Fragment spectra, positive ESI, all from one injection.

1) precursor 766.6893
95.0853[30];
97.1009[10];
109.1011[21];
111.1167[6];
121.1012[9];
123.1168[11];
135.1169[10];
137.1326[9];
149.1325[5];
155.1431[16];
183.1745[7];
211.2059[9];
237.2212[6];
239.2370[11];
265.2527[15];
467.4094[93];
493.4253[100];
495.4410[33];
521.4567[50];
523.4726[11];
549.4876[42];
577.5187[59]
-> Level 3: TG 44:1 | C47H88O6 | [M+NH4]+. Elutes at 1587 s.
Peak assignments: 577.5187: C37H69O4+ | 549.4876: C35H65O4+ | 523.4726: C33H63O4+ | 521.4567: C33H61O4+ | 495.4410: C31H59O4+ | 493.4253: C31H57O4+ | 467.4094: C29H55O4+ | 265.2527: C18H33O+ | 239.2370: C16H31O+ | 237.2212: C16H29O+ | 211.2059: C14H27O+ | 183.1745: C12H23O+ | 155.1431: C10H19O+ | 149.1325: C11H17+ | 137.1326: C10H17+ | 135.1169: C10H15+ | 123.1168: C9H15+ | 121.1012: C9H13+ | 111.1167: C8H15+ | 109.1011: C8H13+ | 97.1009: C7H13+ | 95.0853: C7H11+

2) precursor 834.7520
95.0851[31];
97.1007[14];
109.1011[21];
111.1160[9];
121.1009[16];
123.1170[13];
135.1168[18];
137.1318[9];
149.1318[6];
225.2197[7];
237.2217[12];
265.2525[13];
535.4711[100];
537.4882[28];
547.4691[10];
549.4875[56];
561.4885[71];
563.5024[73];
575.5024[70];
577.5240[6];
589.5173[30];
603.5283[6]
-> triacylglycerol; TG 49:2; C52H96O6; [M+NH4]+. Elutes at 1635 s.
Peak assignments: 589.5173: C38H69O4+ | 575.5024: C37H67O4+ | 563.5024: C36H67O4+ | 561.4885: C36H65O4+ | 549.4875: C35H65O4+ | 537.4882: C34H65O4+ | 535.4711: C34H63O4+ | 265.2525: C18H33O+ | 237.2217: C16H29O+ | 149.1318: C11H17+ | 137.1318: C10H17+ | 135.1168: C10H15+ | 123.1170: C9H15+ | 121.1009: C9H13+ | 111.1160: C8H15+ | 109.1011: C8H13+ | 97.1007: C7H13+ | 95.0851: C7H11+

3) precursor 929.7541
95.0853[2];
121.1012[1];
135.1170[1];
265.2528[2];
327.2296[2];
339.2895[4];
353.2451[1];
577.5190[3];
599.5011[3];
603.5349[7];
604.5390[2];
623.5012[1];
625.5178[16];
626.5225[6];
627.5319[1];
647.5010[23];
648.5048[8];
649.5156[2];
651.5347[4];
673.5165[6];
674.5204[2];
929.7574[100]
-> C59H102NaO6+; most likely C59H102O6 as [M+Na]+. No structure assigned. Likely class: Glycerolipids. Estimated probability 0.96. Elutes at 1644 s.
Peak assignments: 929.7574: C59H102NaO6+ (precursor) | 673.5165: C43H70NaO4+ | 651.5347: C43H71O4+ | 649.5156: C41H70NaO4+ | 603.5349: C39H71O4+ | 577.5190: C37H69O4+ | 353.2451: C22H34NaO2+ | 339.2895: C21H39O3+ | 327.2296: C20H32NaO2+ | 265.2528: C18H33O+ | 135.1170: C10H15+ | 121.1012: C9H13+ | 95.0853: C7H11+

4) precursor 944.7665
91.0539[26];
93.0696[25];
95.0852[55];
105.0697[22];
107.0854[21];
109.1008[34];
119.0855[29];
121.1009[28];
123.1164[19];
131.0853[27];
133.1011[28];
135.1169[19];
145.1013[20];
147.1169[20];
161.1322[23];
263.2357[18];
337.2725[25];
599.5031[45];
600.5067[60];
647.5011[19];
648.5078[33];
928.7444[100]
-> Lipid: TG 58:10 (C61H98O6, [M+NH4]+). Elutes at 1578 s.
Peak assignments: 647.5011: C43H67O4+ | 599.5031: C39H67O4+ | 337.2725: C21H37O3+ | 263.2357: C18H31O+ | 161.1322: C12H17+ | 147.1169: C11H15+ | 145.1013: C11H13+ | 135.1169: C10H15+ | 133.1011: C10H13+ | 131.0853: C10H11+ | 123.1164: C9H15+ | 121.1009: C9H13+ | 119.0855: C9H11+ | 109.1008: C8H13+ | 107.0854: C8H11+ | 105.0697: C8H9+ | 95.0852: C7H11+ | 93.0696: C7H9+ | 91.0539: C7H7+

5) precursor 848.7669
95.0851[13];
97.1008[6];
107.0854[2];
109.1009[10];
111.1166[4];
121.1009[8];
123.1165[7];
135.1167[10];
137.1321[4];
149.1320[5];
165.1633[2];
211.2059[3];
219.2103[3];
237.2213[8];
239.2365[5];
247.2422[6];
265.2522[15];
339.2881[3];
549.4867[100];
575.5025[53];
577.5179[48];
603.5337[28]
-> Level 3: TG 50:2 | C53H98O6 | [M+NH4]+. Elutes at 1646 s.
Peak assignments: 603.5337: C39H71O4+ | 577.5179: C37H69O4+ | 575.5025: C37H67O4+ | 549.4867: C35H65O4+ | 265.2522: C18H33O+ | 247.2422: C18H31+ | 239.2365: C16H31O+ | 237.2213: C16H29O+ | 149.1320: C11H17+ | 137.1321: C10H17+ | 135.1167: C10H15+ | 123.1165: C9H15+ | 121.1009: C9H13+ | 109.1009: C8H13+ | 97.1008: C7H13+ | 95.0851: C7H11+

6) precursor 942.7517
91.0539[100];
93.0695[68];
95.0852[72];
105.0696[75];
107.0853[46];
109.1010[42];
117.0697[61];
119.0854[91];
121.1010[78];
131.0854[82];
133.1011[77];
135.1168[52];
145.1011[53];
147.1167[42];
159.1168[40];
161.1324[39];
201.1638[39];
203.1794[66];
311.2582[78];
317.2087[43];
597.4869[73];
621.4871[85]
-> Level 3: TG 58:11 | C61H96O6 | [M+NH4]+. Elutes at 1567 s.
Peak assignments: 621.4871: C41H65O4+ | 597.4869: C39H65O4+ | 311.2582: C19H35O3+ | 203.1794: C15H23+ | 201.1638: C15H21+ | 161.1324: C12H17+ | 159.1168: C12H15+ | 147.1167: C11H15+ | 145.1011: C11H13+ | 135.1168: C10H15+ | 133.1011: C10H13+ | 131.0854: C10H11+ | 121.1010: C9H13+ | 119.0854: C9H11+ | 117.0697: C9H9+ | 109.1010: C8H13+ | 107.0853: C8H11+ | 105.0696: C8H9+ | 95.0852: C7H11+ | 93.0695: C7H9+ | 91.0539: C7H7+

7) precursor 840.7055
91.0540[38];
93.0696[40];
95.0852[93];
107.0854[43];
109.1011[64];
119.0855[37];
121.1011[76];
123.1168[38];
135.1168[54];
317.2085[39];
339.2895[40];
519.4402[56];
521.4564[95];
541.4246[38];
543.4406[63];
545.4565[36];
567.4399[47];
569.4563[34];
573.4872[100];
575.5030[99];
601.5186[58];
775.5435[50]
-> [M+NH4]+ of TG 50:6, C53H90O6 (rule-based lipid annotation). Elutes at 1560 s.
Peak assignments: 601.5186: C39H69O4+ | 575.5030: C37H67O4+ | 573.4872: C37H65O4+ | 569.4563: C37H61O4+ | 567.4399: C37H59O4+ | 545.4565: C35H61O4+ | 543.4406: C35H59O4+ | 541.4246: C35H57O4+ | 521.4564: C33H61O4+ | 519.4402: C33H59O4+ | 339.2895: C21H39O3+ | 135.1168: C10H15+ | 123.1168: C9H15+ | 121.1011: C9H13+ | 119.0855: C9H11+ | 109.1011: C8H13+ | 107.0854: C8H11+ | 95.0852: C7H11+ | 93.0696: C7H9+ | 91.0540: C7H7+

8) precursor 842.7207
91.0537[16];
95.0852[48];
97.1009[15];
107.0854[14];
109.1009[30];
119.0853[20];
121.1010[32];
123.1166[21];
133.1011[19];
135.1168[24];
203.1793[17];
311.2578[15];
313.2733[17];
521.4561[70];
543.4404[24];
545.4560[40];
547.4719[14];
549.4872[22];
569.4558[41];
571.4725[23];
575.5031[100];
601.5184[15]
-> Level 3: TG 50:5 | C53H92O6 | [M+NH4]+. Elutes at 1584 s.
Peak assignments: 601.5184: C39H69O4+ | 575.5031: C37H67O4+ | 571.4725: C37H63O4+ | 569.4558: C37H61O4+ | 549.4872: C35H65O4+ | 547.4719: C35H63O4+ | 545.4560: C35H61O4+ | 543.4404: C35H59O4+ | 521.4561: C33H61O4+ | 313.2733: C19H37O3+ | 311.2578: C19H35O3+ | 203.1793: C15H23+ | 135.1168: C10H15+ | 133.1011: C10H13+ | 123.1166: C9H15+ | 121.1010: C9H13+ | 119.0853: C9H11+ | 109.1009: C8H13+ | 107.0854: C8H11+ | 97.1009: C7H13+ | 95.0852: C7H11+ | 91.0537: C7H7+

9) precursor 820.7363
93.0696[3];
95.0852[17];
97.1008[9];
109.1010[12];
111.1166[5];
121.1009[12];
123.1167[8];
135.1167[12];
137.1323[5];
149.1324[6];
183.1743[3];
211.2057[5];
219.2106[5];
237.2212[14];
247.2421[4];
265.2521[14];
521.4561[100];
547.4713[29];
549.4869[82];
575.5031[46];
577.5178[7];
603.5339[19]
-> triacylglycerol; TG 48:2; C51H94O6; [M+NH4]+. Elutes at 1616 s.
Peak assignments: 603.5339: C39H71O4+ | 577.5178: C37H69O4+ | 575.5031: C37H67O4+ | 549.4869: C35H65O4+ | 547.4713: C35H63O4+ | 521.4561: C33H61O4+ | 265.2521: C18H33O+ | 247.2421: C18H31+ | 237.2212: C16H29O+ | 219.2106: C16H27+ | 211.2057: C14H27O+ | 149.1324: C11H17+ | 137.1323: C10H17+ | 135.1167: C10H15+ | 123.1167: C9H15+ | 121.1009: C9H13+ | 111.1166: C8H15+ | 109.1010: C8H13+ | 97.1008: C7H13+ | 95.0852: C7H11+

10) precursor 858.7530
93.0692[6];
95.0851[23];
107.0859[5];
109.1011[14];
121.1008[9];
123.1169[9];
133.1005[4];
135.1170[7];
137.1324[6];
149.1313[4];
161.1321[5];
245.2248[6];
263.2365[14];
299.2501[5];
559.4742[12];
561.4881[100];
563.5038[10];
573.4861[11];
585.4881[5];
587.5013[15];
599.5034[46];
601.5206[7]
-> Lipid: TG 51:4 (C54H96O6, [M+NH4]+). Elutes at 1612 s.
Peak assignments: 601.5206: C39H69O4+ | 599.5034: C39H67O4+ | 587.5013: C38H67O4+ | 585.4881: C38H65O4+ | 573.4861: C37H65O4+ | 563.5038: C36H67O4+ | 561.4881: C36H65O4+ | 263.2365: C18H31O+ | 161.1321: C12H17+ | 137.1324: C10H17+ | 135.1170: C10H15+ | 133.1005: C10H13+ | 123.1169: C9H15+ | 121.1008: C9H13+ | 109.1011: C8H13+ | 107.0859: C8H11+ | 95.0851: C7H11+ | 93.0692: C7H9+

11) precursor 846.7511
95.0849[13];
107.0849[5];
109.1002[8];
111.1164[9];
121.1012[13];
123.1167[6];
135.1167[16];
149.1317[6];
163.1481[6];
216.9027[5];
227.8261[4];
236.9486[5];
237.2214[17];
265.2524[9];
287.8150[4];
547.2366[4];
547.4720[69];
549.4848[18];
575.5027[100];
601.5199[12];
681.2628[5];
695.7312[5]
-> Lipid: TG 50:3 (C53H96O6, [M+NH4]+). Elutes at 1618 s.
Peak assignments: 601.5199: C39H69O4+ | 575.5027: C37H67O4+ | 547.4720: C35H63O4+ | 265.2524: C18H33O+ | 237.2214: C16H29O+ | 163.1481: C12H19+ | 149.1317: C11H17+ | 135.1167: C10H15+ | 123.1167: C9H15+ | 121.1012: C9H13+ | 111.1164: C8H15+ | 109.1002: C8H13+ | 107.0849: C8H11+ | 95.0849: C7H11+

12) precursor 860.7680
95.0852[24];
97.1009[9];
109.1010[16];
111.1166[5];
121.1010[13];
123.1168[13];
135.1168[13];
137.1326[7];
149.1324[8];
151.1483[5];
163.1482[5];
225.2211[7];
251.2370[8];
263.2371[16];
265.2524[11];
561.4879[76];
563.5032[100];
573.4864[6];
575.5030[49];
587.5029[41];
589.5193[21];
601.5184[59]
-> [M+NH4]+ of TG 51:3, C54H98O6 (rule-based lipid annotation). Elutes at 1637 s.
Peak assignments: 601.5184: C39H69O4+ | 589.5193: C38H69O4+ | 587.5029: C38H67O4+ | 575.5030: C37H67O4+ | 573.4864: C37H65O4+ | 563.5032: C36H67O4+ | 561.4879: C36H65O4+ | 265.2524: C18H33O+ | 263.2371: C18H31O+ | 251.2370: C17H31O+ | 225.2211: C15H29O+ | 163.1482: C12H19+ | 151.1483: C11H19+ | 149.1324: C11H17+ | 137.1326: C10H17+ | 135.1168: C10H15+ | 123.1168: C9H15+ | 121.1010: C9H13+ | 111.1166: C8H15+ | 109.1010: C8H13+ | 97.1009: C7H13+ | 95.0852: C7H11+

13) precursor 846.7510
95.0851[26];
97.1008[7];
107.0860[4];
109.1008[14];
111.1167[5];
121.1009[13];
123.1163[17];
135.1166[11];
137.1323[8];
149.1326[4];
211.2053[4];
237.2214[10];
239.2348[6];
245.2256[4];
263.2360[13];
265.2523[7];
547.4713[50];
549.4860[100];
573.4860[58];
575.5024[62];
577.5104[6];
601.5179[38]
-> Lipid: TG 50:3 (C53H96O6, [M+NH4]+). Elutes at 1627 s.
Peak assignments: 601.5179: C39H69O4+ | 575.5024: C37H67O4+ | 573.4860: C37H65O4+ | 549.4860: C35H65O4+ | 547.4713: C35H63O4+ | 265.2523: C18H33O+ | 263.2360: C18H31O+ | 245.2256: C18H29+ | 237.2214: C16H29O+ | 211.2053: C14H27O+ | 149.1326: C11H17+ | 137.1323: C10H17+ | 135.1166: C10H15+ | 123.1163: C9H15+ | 121.1009: C9H13+ | 111.1167: C8H15+ | 109.1008: C8H13+ | 97.1008: C7H13+ | 95.0851: C7H11+

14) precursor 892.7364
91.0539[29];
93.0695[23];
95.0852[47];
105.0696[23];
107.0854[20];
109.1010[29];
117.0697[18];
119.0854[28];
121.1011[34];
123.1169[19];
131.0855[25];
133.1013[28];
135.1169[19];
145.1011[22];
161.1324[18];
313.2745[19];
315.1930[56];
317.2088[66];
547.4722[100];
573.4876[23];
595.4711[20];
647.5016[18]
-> [M+NH4]+ of TG 54:8, C57H94O6 (rule-based lipid annotation). Elutes at 1573 s.
Peak assignments: 647.5016: C43H67O4+ | 595.4711: C39H63O4+ | 573.4876: C37H65O4+ | 547.4722: C35H63O4+ | 313.2745: C19H37O3+ | 161.1324: C12H17+ | 145.1011: C11H13+ | 135.1169: C10H15+ | 133.1013: C10H13+ | 131.0855: C10H11+ | 123.1169: C9H15+ | 121.1011: C9H13+ | 119.0854: C9H11+ | 117.0697: C9H9+ | 109.1010: C8H13+ | 107.0854: C8H11+ | 105.0696: C8H9+ | 95.0852: C7H11+ | 93.0695: C7H9+ | 91.0539: C7H7+

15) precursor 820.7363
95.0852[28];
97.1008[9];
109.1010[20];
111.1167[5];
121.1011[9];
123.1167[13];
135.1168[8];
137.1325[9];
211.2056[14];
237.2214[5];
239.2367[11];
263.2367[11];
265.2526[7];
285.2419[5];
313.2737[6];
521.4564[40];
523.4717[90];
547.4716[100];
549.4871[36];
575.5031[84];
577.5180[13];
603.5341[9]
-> Level 3: TG 48:2 | C51H94O6 | [M+NH4]+. Elutes at 1626 s.
Peak assignments: 603.5341: C39H71O4+ | 577.5180: C37H69O4+ | 575.5031: C37H67O4+ | 549.4871: C35H65O4+ | 547.4716: C35H63O4+ | 523.4717: C33H63O4+ | 521.4564: C33H61O4+ | 313.2737: C19H37O3+ | 285.2419: C17H33O3+ | 265.2526: C18H33O+ | 263.2367: C18H31O+ | 239.2367: C16H31O+ | 237.2214: C16H29O+ | 211.2056: C14H27O+ | 137.1325: C10H17+ | 135.1168: C10H15+ | 123.1167: C9H15+ | 121.1011: C9H13+ | 111.1167: C8H15+ | 109.1010: C8H13+ | 97.1008: C7H13+ | 95.0852: C7H11+

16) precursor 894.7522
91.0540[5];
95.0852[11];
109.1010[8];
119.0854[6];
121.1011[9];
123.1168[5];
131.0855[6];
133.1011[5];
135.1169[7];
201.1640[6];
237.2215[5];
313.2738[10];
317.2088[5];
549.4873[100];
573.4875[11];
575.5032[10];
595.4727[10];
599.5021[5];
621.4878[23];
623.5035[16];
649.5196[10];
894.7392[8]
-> Level 3: TG 54:7 | C57H96O6 | [M+NH4]+. Elutes at 1604 s.
Peak assignments: 649.5196: C43H69O4+ | 623.5035: C41H67O4+ | 621.4878: C41H65O4+ | 599.5021: C39H67O4+ | 595.4727: C39H63O4+ | 575.5032: C37H67O4+ | 573.4875: C37H65O4+ | 549.4873: C35H65O4+ | 313.2738: C19H37O3+ | 237.2215: C16H29O+ | 201.1640: C15H21+ | 135.1169: C10H15+ | 133.1011: C10H13+ | 131.0855: C10H11+ | 123.1168: C9H15+ | 121.1011: C9H13+ | 119.0854: C9H11+ | 109.1010: C8H13+ | 95.0852: C7H11+ | 91.0540: C7H7+

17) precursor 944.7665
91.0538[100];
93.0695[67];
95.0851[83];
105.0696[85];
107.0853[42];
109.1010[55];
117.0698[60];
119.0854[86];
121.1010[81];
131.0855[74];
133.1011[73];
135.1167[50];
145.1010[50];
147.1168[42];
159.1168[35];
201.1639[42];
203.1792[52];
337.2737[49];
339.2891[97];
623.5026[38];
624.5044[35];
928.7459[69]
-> C61H102NO6+; most likely C61H98O6 as [M+NH4]+. No structure assigned. Likely class: Glycerolipids. Estimated probability 0.97. Elutes at 1587 s.
Peak assignments: 623.5026: C41H67O4+ | 339.2891: C21H39O3+ | 337.2737: C21H37O3+ | 203.1792: C15H23+ | 201.1639: C15H21+ | 159.1168: C12H15+ | 147.1168: C11H15+ | 145.1010: C11H13+ | 135.1167: C10H15+ | 133.1011: C10H13+ | 131.0855: C10H11+ | 121.1010: C9H13+ | 119.0854: C9H11+ | 117.0698: C9H9+ | 109.1010: C8H13+ | 107.0853: C8H11+ | 105.0696: C8H9+ | 95.0851: C7H11+ | 93.0695: C7H9+ | 91.0538: C7H7+

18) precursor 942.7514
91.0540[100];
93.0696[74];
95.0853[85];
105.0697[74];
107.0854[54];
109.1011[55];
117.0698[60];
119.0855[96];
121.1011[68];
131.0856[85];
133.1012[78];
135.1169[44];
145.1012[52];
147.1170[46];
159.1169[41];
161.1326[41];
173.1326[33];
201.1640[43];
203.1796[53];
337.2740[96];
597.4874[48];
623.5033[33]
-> Lipid: TG 58:11 (C61H96O6, [M+NH4]+). Elutes at 1555 s.
Peak assignments: 623.5033: C41H67O4+ | 597.4874: C39H65O4+ | 337.2740: C21H37O3+ | 203.1796: C15H23+ | 201.1640: C15H21+ | 173.1326: C13H17+ | 161.1326: C12H17+ | 159.1169: C12H15+ | 147.1170: C11H15+ | 145.1012: C11H13+ | 135.1169: C10H15+ | 133.1012: C10H13+ | 131.0856: C10H11+ | 121.1011: C9H13+ | 119.0855: C9H11+ | 117.0698: C9H9+ | 109.1011: C8H13+ | 107.0854: C8H11+ | 105.0697: C8H9+ | 95.0853: C7H11+ | 93.0696: C7H9+ | 91.0540: C7H7+

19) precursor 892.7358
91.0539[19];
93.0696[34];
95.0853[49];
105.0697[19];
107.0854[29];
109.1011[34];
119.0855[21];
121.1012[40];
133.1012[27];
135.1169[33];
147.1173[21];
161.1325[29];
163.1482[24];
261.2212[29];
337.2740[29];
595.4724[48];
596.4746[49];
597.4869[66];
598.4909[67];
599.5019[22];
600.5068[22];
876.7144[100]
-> Level 3: TG 54:8 | C57H94O6 | [M+NH4]+. Only the total of carbons and double bonds is known. Elutes at 1553 s.
Peak assignments: 599.5019: C39H67O4+ | 597.4869: C39H65O4+ | 595.4724: C39H63O4+ | 337.2740: C21H37O3+ | 261.2212: C18H29O+ | 163.1482: C12H19+ | 161.1325: C12H17+ | 147.1173: C11H15+ | 135.1169: C10H15+ | 133.1012: C10H13+ | 121.1012: C9H13+ | 119.0855: C9H11+ | 109.1011: C8H13+ | 107.0854: C8H11+ | 105.0697: C8H9+ | 95.0853: C7H11+ | 93.0696: C7H9+ | 91.0539: C7H7+

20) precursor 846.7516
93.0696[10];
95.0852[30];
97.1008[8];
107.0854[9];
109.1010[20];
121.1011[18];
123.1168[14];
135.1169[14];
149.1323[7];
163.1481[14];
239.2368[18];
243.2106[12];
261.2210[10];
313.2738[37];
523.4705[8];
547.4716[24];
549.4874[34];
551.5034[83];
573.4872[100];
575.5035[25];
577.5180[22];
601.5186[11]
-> Lipid: TG 50:3 (C53H96O6, [M+NH4]+). Elutes at 1637 s.
Peak assignments: 601.5186: C39H69O4+ | 577.5180: C37H69O4+ | 575.5035: C37H67O4+ | 573.4872: C37H65O4+ | 551.5034: C35H67O4+ | 549.4874: C35H65O4+ | 547.4716: C35H63O4+ | 523.4705: C33H63O4+ | 313.2738: C19H37O3+ | 261.2210: C18H29O+ | 243.2106: C18H27+ | 239.2368: C16H31O+ | 163.1481: C12H19+ | 149.1323: C11H17+ | 135.1169: C10H15+ | 123.1168: C9H15+ | 121.1011: C9H13+ | 109.1010: C8H13+ | 107.0854: C8H11+ | 97.1008: C7H13+ | 95.0852: C7H11+ | 93.0696: C7H9+

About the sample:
Source: Homo sapiens
Extract: modified Folch chloroform/methanol
Material: plasma
Method: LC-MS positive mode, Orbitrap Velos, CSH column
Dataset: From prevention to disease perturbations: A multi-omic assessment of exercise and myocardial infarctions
